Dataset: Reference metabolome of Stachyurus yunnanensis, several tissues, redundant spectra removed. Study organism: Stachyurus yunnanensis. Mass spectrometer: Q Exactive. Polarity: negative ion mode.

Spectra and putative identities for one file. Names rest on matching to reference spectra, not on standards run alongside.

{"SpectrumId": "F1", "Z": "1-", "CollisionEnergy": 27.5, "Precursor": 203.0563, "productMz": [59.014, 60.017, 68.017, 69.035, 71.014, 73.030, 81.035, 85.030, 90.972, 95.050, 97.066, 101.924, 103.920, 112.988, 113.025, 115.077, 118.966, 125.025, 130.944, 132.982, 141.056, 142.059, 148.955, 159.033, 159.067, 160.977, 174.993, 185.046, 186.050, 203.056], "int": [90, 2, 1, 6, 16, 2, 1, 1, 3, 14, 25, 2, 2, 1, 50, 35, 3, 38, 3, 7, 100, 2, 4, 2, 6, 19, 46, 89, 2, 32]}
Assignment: C8H11O6-; most likely C8H12O6 as [M-H]-. No structure assigned.
Chance of each structure for C8H12O6 [M-H]-: pentane-1,3,5-tricarboxylic acid, O=C(O)CCC(CCC(=O)O)C(=O)O (0.18); none of these (0.82)
Peak assignments: m/z 59.014 C2H3O2-; m/z 69.035 C4H5O-; m/z 71.014 C3H3O2-; m/z 95.050 C6H7O-; m/z 97.066 C6H9O-; m/z 113.025 C5H5O3- (C3H6O3 lost); m/z 115.077 C6H11O2- (C2O4 lost); m/z 125.025 C6H5O3- (C2H6O3 lost); m/z 141.056 C7H9O3- (CH2O3 lost); m/z 159.067 C7H11O4- (CO2 lost); m/z 185.046 C8H9O5- (H2O lost); m/z 203.056 C8H11O6- (precursor)

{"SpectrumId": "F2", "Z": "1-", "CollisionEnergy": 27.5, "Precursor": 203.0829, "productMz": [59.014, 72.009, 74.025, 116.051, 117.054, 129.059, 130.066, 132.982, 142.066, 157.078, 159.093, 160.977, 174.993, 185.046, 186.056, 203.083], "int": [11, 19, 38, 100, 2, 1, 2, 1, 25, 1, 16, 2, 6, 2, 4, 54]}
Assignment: Level 2: Tryptophan | C11H12N2O2 | [M-H]- | NC(Cc1c[nH]c2ccccc12)C(=O)O. Compound class: Organoheterocyclic compounds > Indoles and derivatives.
Peak assignments: m/z 72.009 C2H2NO2-; m/z 74.025 C2H4NO2- glycinate; m/z 116.051 C8H6N- (*c1c[nH]c2ccccc12); m/z 130.066 C9H8N- (*Cc1c[nH]c2ccccc12); m/z 142.066 C10H8N- (CH3NO2 lost); m/z 157.078 C10H9N2- (CH2O2 lost); m/z 159.093 C10H11N2- (CO2 lost); m/z 186.056 C11H8NO2- (NH3 lost); m/z 203.083 C11H11N2O2- (precursor)

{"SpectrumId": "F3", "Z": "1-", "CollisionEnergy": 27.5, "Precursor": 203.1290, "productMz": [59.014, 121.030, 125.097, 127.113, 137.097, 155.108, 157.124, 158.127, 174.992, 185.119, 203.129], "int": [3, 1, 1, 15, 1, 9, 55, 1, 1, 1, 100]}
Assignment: The ion is C10H19O4-.
Peak assignments: m/z 59.014 C2H3O2-; m/z 127.113 C8H15O- (C2H4O3 lost); m/z 155.108 C9H15O2- (CH4O2 lost); m/z 157.124 C9H17O2- (CH2O2 lost); m/z 203.129 C10H19O4- (precursor)

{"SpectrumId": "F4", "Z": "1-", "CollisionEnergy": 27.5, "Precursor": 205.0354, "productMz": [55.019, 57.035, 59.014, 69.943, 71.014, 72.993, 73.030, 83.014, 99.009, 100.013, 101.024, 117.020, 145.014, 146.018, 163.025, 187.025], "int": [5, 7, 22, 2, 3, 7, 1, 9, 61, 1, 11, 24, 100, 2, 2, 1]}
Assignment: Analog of Ascorbic acid (O=C1OC(C(O)CO)C(O)=C1O); mass difference +30.0106, +CH2O. That gives C7H10O7 ([M-H]-). The scaffold is a hypothesis.
Peak assignments: m/z 59.014 C2H3O2-; m/z 71.014 C3H3O2-; m/z 72.993 C2HO3-; m/z 73.030 C3H5O2-; m/z 83.014 C4H3O2-; m/z 99.009 C4H3O3-; m/z 101.024 C4H5O3-; m/z 117.020 C4H5O4- (C3H4O3 lost); m/z 145.014 C5H5O5- (C2H4O2 lost)

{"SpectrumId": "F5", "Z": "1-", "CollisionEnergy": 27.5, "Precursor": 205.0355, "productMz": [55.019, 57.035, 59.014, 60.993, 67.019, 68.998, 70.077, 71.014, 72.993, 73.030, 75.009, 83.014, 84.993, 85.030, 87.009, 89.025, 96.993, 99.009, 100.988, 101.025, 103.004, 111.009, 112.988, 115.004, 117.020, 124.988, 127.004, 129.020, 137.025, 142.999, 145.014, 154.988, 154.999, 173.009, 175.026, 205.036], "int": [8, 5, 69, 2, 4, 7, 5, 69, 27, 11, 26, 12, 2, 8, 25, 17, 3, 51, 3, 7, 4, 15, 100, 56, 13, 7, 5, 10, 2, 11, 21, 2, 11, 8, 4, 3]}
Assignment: The ion is C7H9O7-.
Peak assignments: m/z 55.019 C3H3O-; m/z 57.035 C3H5O-; m/z 59.014 C2H3O2-; m/z 67.019 C4H3O-; m/z 68.998 C3HO2-; m/z 71.014 C3H3O2-; m/z 72.993 C2HO3-; m/z 73.030 C3H5O2-; m/z 75.009 C2H3O3-; m/z 83.014 C4H3O2-; m/z 85.030 C4H5O2-; m/z 87.009 C3H3O3-; m/z 89.025 C3H5O3-; m/z 99.009 C4H3O3-; m/z 101.025 C4H5O3-; m/z 111.009 C5H3O3- (C2H6O4 lost); m/z 112.988 C4HO4- (C3H8O3 lost); m/z 115.004 C4H3O4- (C3H6O3 lost); m/z 117.020 C4H5O4- (C3H4O3 lost); m/z 127.004 C5H3O4- (C2H6O3 lost); m/z 129.020 C5H5O4- (C2H4O3 lost); m/z 142.999 C5H3O5- (C2H6O2 lost); m/z 145.014 C5H5O5- (C2H4O2 lost); m/z 173.009 C6H5O6- (CH4O lost); m/z 205.036 C7H9O7- (precursor)

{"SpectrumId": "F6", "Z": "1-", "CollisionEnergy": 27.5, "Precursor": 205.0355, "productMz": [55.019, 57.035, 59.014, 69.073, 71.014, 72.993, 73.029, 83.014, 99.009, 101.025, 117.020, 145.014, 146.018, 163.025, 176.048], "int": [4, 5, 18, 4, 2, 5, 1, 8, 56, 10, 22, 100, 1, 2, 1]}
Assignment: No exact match. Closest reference: Ascorbic acid, O=C1OC(C(O)CO)C(O)=C1O ([M-H]- 175.0248), shifted by +30.0106 (+CH2O). That gives C7H10O7 ([M-H]-). The link is tentative.
Peak assignments: m/z 59.014 C2H3O2-; m/z 71.014 C3H3O2-; m/z 72.993 C2HO3-; m/z 73.029 C3H5O2-; m/z 83.014 C4H3O2-; m/z 99.009 C4H3O3-; m/z 101.025 C4H5O3-; m/z 117.020 C4H5O4- (C3H4O3 lost); m/z 145.014 C5H5O5- (C2H4O2 lost)

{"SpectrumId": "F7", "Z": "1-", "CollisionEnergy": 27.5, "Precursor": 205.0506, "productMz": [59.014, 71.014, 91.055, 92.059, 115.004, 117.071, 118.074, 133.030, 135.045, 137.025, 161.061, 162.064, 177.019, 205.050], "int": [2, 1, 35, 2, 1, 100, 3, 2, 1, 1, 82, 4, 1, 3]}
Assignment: The ion is C11H9O4-.
Peak assignments: m/z 91.055 C7H7-; m/z 117.071 C9H9- (C2O4 lost); m/z 161.061 C10H9O2- (CO2 lost); m/z 205.050 C11H9O4- (precursor)

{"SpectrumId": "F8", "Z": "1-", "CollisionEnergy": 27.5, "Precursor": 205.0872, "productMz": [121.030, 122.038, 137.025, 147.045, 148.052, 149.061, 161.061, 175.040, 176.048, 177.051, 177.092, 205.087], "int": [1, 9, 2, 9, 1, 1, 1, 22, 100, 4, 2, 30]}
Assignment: C12H13O3-; most likely C12H14O3 as [M-H]-. No structure assigned.
Peak assignments: m/z 147.045 C9H7O2- (C3H6O lost); m/z 175.040 C10H7O3- (C2H6 lost); m/z 176.048 C10H8O3-•; m/z 205.087 C12H13O3- (precursor)

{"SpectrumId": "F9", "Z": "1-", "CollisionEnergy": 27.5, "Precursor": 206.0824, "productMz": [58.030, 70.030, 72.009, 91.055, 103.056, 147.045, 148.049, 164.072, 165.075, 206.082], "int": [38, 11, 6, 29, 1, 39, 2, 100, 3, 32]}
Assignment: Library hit: N-acetylphenylalanine; C11H13NO3; [M-H]-; CC(=O)NC(Cc1ccccc1)C(=O)O. Class: Organic acids and derivatives > Carboxylic acids and derivatives.
Peak assignments: m/z 58.030 C2H4NO-; m/z 70.030 C3H4NO-; m/z 72.009 C2H2NO2-; m/z 91.055 C7H7- (*Cc1ccccc1); m/z 103.056 C8H7-; m/z 147.045 C9H7O2- (*C(Cc1ccccc1)C(=O)O); m/z 164.072 C9H10NO2- (C2H2O lost); m/z 206.082 C11H12NO3- (precursor)

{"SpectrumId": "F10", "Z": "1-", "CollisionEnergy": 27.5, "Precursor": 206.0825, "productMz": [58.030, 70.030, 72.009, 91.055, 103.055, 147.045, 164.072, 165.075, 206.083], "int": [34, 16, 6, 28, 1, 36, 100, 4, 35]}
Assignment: Putatively N-acetylphenylalanine (C11H13NO3, [M-H]-): CC(=O)NC(Cc1ccccc1)C(=O)O. Belongs to Organic acids and derivatives > Carboxylic acids and derivatives.
Peak assignments: m/z 58.030 C2H4NO-; m/z 70.030 C3H4NO-; m/z 72.009 C2H2NO2-; m/z 91.055 C7H7- (*Cc1ccccc1); m/z 103.055 C8H7-; m/z 147.045 C9H7O2- (*C(Cc1ccccc1)C(=O)O); m/z 164.072 C9H10NO2- (C2H2O lost); m/z 206.083 C11H12NO3- (precursor)

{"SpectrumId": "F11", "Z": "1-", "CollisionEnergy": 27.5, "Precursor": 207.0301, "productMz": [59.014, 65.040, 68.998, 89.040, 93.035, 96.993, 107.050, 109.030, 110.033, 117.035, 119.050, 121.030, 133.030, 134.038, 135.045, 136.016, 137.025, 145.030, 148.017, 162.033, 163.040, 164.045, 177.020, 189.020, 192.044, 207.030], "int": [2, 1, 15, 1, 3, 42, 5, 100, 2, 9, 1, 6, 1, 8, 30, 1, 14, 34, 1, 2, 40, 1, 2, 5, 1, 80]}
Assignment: C10H7O5-; most likely C10H8O5 as [M-H]-. No structure assigned.
Peak assignments: m/z 68.998 C3HO2-; m/z 96.993 C4HO3-; m/z 107.050 C7H7O- (C3O4 lost); m/z 109.030 C6H5O2- (C4H2O3 lost); m/z 117.035 C8H5O- (C2H2O4 lost); m/z 121.030 C7H5O2- (C3H2O3 lost); m/z 135.045 C8H7O2- (C2O3 lost); m/z 137.025 C7H5O3- (C3H2O2 lost); m/z 145.030 C9H5O2- (CH2O3 lost); m/z 163.040 C9H7O3- (CO2 lost); m/z 207.030 C10H7O5- (precursor)

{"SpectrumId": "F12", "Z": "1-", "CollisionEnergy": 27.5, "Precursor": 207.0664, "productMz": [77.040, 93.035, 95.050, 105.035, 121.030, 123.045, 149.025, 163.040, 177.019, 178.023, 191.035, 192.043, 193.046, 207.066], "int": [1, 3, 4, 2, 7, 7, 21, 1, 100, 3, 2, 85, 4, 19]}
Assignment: [M-H]- of Sinapaldehyde (C11H12O4); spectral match. COc1cc(C=CC=O)cc(OC)c1O. (Phenols).
Peak assignments: m/z 121.030 C7H5O2- (C4H6O2 lost); m/z 123.045 C7H7O2- (C4H4O2 lost); m/z 149.025 C8H5O3- (C3H6O lost); m/z 177.019 C9H5O4- (C2H6 lost); m/z 191.035 C10H7O4- (CH4 lost); m/z 192.043 C10H8O4-•; m/z 207.066 C11H11O4- (precursor)

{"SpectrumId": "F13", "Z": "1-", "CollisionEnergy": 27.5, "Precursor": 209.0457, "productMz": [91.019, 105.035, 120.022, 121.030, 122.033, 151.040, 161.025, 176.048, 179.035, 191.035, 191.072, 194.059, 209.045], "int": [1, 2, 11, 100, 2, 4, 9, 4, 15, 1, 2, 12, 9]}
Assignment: C10H9O5-; most likely C10H10O5 as [M-H]-. No structure assigned.
Peak assignments: m/z 120.022 C7H4O2-•; m/z 121.030 C7H5O2- (C3H4O3 lost); m/z 151.040 C8H7O3- (C2H2O2 lost); m/z 161.025 C9H5O3- (CH4O2 lost); m/z 179.035 C9H7O4- (CH2O lost); m/z 209.045 C10H9O5- (precursor)

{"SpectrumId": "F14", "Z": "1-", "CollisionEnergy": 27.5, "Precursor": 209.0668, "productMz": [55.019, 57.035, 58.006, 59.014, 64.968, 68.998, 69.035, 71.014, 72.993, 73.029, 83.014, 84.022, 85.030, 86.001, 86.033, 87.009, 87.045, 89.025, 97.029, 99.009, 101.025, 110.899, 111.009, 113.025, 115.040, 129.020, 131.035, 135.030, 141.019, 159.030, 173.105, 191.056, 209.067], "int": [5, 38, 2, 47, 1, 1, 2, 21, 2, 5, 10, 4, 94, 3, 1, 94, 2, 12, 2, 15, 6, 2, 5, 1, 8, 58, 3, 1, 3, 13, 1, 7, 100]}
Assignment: C7H13O7-; most likely C7H14O7 as [M-H]-. No structure assigned.
Chance of each structure for C7H14O7 [M-H]-: 2,4,5,6-tetrahydroxy-3-methoxyhexanoic acid, COC(C(O)C(=O)O)C(O)C(O)CO (in silico) (0.12); COC(CO)C(O)C(O)C(O)C(=O)O (in silico) (0.03); none of these (0.85)
Peak assignments: m/z 55.019 C3H3O-; m/z 57.035 C3H5O-; m/z 59.014 C2H3O2-; m/z 71.014 C3H3O2-; m/z 73.029 C3H5O2-; m/z 83.014 C4H3O2-; m/z 85.030 C4H5O2-; m/z 87.009 C3H3O3-; m/z 89.025 C3H5O3-; m/z 99.009 C4H3O3-; m/z 101.025 C4H5O3-; m/z 111.009 C5H3O3- (C2H10O4 lost); m/z 115.040 C5H7O3- (C2H6O4 lost); m/z 129.020 C5H5O4- (C2H8O3 lost); m/z 159.030 C6H7O5- (CH6O2 lost); m/z 191.056 C7H11O6- (H2O lost); m/z 209.067 C7H13O7- (precursor)

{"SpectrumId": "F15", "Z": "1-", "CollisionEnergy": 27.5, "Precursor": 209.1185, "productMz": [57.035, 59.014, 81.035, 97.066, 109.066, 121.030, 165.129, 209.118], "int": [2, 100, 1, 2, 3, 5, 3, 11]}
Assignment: [M-H]-, C12H18O3, C1(CC=CCC)C(=O)CCC1CC(=O)O, Jasmonic acid [level 2]. Class: Lipids and lipid-like molecules / Fatty Acyls.
Peak assignments: m/z 57.035 C3H5O-; m/z 59.014 C2H3O2- acetate or sugar cross-ring ion; m/z 97.066 C6H9O-; m/z 109.066 C7H9O-; m/z 165.129 C11H17O- (CO2 lost); m/z 209.118 C12H17O3- (precursor)

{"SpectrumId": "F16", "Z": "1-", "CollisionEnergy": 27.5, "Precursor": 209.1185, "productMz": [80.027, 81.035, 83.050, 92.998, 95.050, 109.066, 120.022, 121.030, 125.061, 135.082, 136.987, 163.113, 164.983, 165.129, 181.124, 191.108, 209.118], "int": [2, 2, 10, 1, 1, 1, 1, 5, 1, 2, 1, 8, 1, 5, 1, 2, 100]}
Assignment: The ion is C12H17O3-.
Peak assignments: m/z 80.027 C5H4O-•; m/z 81.035 C5H5O-; m/z 83.050 C5H7O-; m/z 95.050 C6H7O-; m/z 109.066 C7H9O-; m/z 121.030 C7H5O2- (C5H12O lost); m/z 125.061 C7H9O2- (C5H8O lost); m/z 135.082 C9H11O- (C3H6O2 lost); m/z 163.113 C11H15O- (CH2O2 lost); m/z 165.129 C11H17O- (CO2 lost); m/z 181.124 C11H17O2- (CO lost); m/z 191.108 C12H15O2- (H2O lost); m/z 209.118 C12H17O3- (precursor)

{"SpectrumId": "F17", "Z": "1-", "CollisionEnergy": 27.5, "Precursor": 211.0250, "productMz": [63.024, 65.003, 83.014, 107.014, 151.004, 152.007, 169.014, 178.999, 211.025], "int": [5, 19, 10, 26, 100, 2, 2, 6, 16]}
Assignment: The ion is C9H7O6-.
Peak assignments: m/z 63.024 C5H3-; m/z 65.003 C4HO-; m/z 83.014 C4H3O2-; m/z 211.025 C9H7O6- (precursor)

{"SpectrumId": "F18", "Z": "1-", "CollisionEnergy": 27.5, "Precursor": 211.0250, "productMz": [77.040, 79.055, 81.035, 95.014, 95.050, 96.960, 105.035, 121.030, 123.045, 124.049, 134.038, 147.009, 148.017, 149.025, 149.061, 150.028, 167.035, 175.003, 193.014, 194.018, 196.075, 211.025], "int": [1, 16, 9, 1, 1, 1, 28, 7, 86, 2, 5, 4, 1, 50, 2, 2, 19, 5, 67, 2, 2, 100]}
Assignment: C9H7O6-; most likely C9H8O6 as [M-H]-. No structure assigned. Likely class: Benzene and substituted derivatives.
Peak assignments: m/z 79.055 C6H7-; m/z 81.035 C5H5O-; m/z 105.035 C7H5O-; m/z 121.030 C7H5O2- (C2H2O4 lost); m/z 123.045 C7H7O2- (C2O4 lost); m/z 149.025 C8H5O3- (CH2O3 lost); m/z 167.035 C8H7O4- (CO2 lost); m/z 193.014 C9H5O5- (H2O lost); m/z 211.025 C9H7O6- (precursor)
